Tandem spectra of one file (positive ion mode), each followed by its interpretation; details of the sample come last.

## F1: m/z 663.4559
msms = [(383.1333,6),(384.1369,2),(439.1982,35),(440.2030,8),(495.2626,100),(496.2652,32),(497.2679,5),(551.3266,63,"C34H48O4P+ loss of C8H16"),(552.3299,27),(553.3352,5),(607.3889,30,"C38H56O4P+ loss of C4H8"),(608.3948,12),(609.3962,2),(663.4558,10,"C42H64O4P+ precursor")]
-> Putatively Tris(2,4-di-tert-butylphenyl)phosphate (C42H63O4P, [M+H]+): CC(C)(C)c1cc(C(C)(C)C)ccc1OP(=O)(Oc1ccc(C(C)(C)C)cc1C(C)(C)C)Oc1ccc(C(C)(C)C)cc1C(C)(C)C. It comes off at 510 s.

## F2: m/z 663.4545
msms = [(383.1352,8),(384.1362,3),(439.1971,35),(440.2032,8),(495.2628,100),(496.2658,35),(497.2712,5),(551.3259,73,"C34H48O4P+ loss of C8H16"),(552.3287,28),(553.3318,5),(607.3894,33,"C38H56O4P+ loss of C4H8"),(608.3975,16,"C38H57O4P+•"),(609.3947,3),(663.4562,13,"C42H64O4P+ precursor")]
-> Neutral formula C42H63O4P ([M+H]+); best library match Tris(2,4-di-tert-butylphenyl)phosphate, SMILES c1(C(C)(C)C)cc(C(C)(C)C)ccc1OP(=O)(Oc1ccc(C(C)(C)C)cc1C(C)(C)C)Oc1ccc(C(C)(C)C)cc1C(C)(C)C. It comes off at 511 s.

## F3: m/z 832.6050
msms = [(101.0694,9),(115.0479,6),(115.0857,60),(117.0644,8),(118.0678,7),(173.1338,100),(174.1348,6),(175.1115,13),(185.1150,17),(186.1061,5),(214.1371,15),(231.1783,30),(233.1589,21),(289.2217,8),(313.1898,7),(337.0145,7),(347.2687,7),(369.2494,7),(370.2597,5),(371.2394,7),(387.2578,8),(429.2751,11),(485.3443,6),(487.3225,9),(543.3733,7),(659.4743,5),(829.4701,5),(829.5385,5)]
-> Not annotated. It comes off at 515 s.

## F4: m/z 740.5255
msms = [(81.0401,3),(95.0568,4),(109.0740,3),(123.0908,3),(245.2109,2),(263.2221,9,"C14H31O4+"),(306.2678,5),(337.2633,5),(461.1975,8),(599.5027,100,"C39H67O4+ loss of C2H8NO4P"),(600.5063,49),(601.5079,11)]
-> phosphatidylethanolamine; PE 36:4; C41H74NO8P; [M+H]+. It comes off at 556 s.

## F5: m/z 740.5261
msms = [(81.0397,2),(95.0568,5),(109.0743,3),(123.0917,3),(137.1080,2),(147.0950,2),(161.1109,2),(263.2235,9),(306.2681,5),(337.2645,6),(461.2002,7),(599.5029,100,"C39H67O4+ loss of C2H8NO4P"),(600.5060,48),(601.5096,10)]
-> PE 36:4, C41H74NO8P, [M+H]+; phosphatidylethanolamine by its class-specific fragments. It comes off at 557 s.

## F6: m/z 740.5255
msms = [(81.0396,3),(95.0576,5),(109.0745,3),(123.0915,4),(135.0924,2),(175.1279,2),(245.2113,2),(263.2230,9,"C14H31O4+"),(306.2679,7),(337.2636,6),(461.1971,3),(599.5023,100,"C39H67O4+ loss of C2H8NO4P"),(600.5062,48),(601.5087,10)]
-> [M+H]+ of PE 36:4, C41H74NO8P (rule-based lipid annotation). It comes off at 558 s.

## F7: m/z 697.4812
msms = [(69.0387,2),(81.0387,7),(95.0577,6),(107.0583,3),(109.0750,5),(111.0519,2),(123.0922,6),(127.0095,3),(137.1080,3),(144.0570,2),(149.1075,3),(154.9891,6,"C6H4O3P+"),(159.0944,2),(161.1114,4),(163.1285,3),(175.1268,2),(245.2110,11,"C14H29O3+"),(263.2247,22),(264.2281,3),(287.1375,2),(337.2673,19),(338.2664,4),(525.4548,3),(543.4767,2),(597.4824,3),(599.5036,100,"C39H67O4+ loss of H3PO4"),(600.5063,57),(601.5102,16)]
-> Ion C39H70O8P+, likely [M+H]+ of C39H69O8P; structure open. Class: Glycerophospholipids. It comes off at 559 s.

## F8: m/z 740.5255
msms = [(81.0393,4),(95.0573,5),(109.0746,4),(123.0923,4),(137.1080,2),(161.1112,3),(175.1273,2),(245.2109,2),(263.2234,11,"C17H29NO+•"),(306.2675,6),(337.2632,7),(599.5026,100,"C39H67O4+ loss of C2H8NO4P"),(600.5063,51),(601.5078,11)]
-> Lipid: PE 36:4 (C41H74NO8P, [M+H]+). It comes off at 560 s.

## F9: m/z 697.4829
msms = [(81.0410,5),(93.0424,5),(95.0578,10),(107.0585,3),(109.0767,4),(121.0751,5),(123.0929,10),(136.0942,3),(137.1080,5),(147.0946,4),(151.1238,3),(154.9889,4,"C6H4O3P+"),(158.0761,5),(165.1431,3),(175.1291,5),(245.2101,9,"C14H29O3+"),(246.2115,4),(263.2215,23,"C14H31O4+"),(264.2302,5),(299.1400,5,"C15H24O4P+"),(319.2543,7),(337.2637,20),(338.2634,5),(417.2479,4),(597.4753,4),(599.5010,100,"C39H67O4+ loss of H3PO4"),(600.5063,45),(601.5107,9)]
-> Ion C39H70O8P+, likely [M+H]+ of C39H69O8P; structure open. Class: Glycerophospholipids. It comes off at 561 s.

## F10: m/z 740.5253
msms = [(81.0400,4),(95.0570,4),(109.0741,4),(121.0768,2),(123.0913,3),(133.0770,2),(137.1083,3),(149.1103,2),(161.1110,2),(245.2109,2),(263.2230,10,"C14H31O4+"),(264.2272,3),(306.2676,6),(307.2718,2),(337.2641,6),(599.5024,100,"C39H67O4+ loss of C2H8NO4P"),(600.5064,52),(601.5062,8)]
-> Level 3: PE 36:4 | C41H74NO8P | [M+H]+. It comes off at 562 s.

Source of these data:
Organism listed for the study: Several mushrooms species
Instrument: impact HD
Sample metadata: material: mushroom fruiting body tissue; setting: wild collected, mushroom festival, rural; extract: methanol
Project: Mount Pisgah Mushrooms 2019 Samples
Accession: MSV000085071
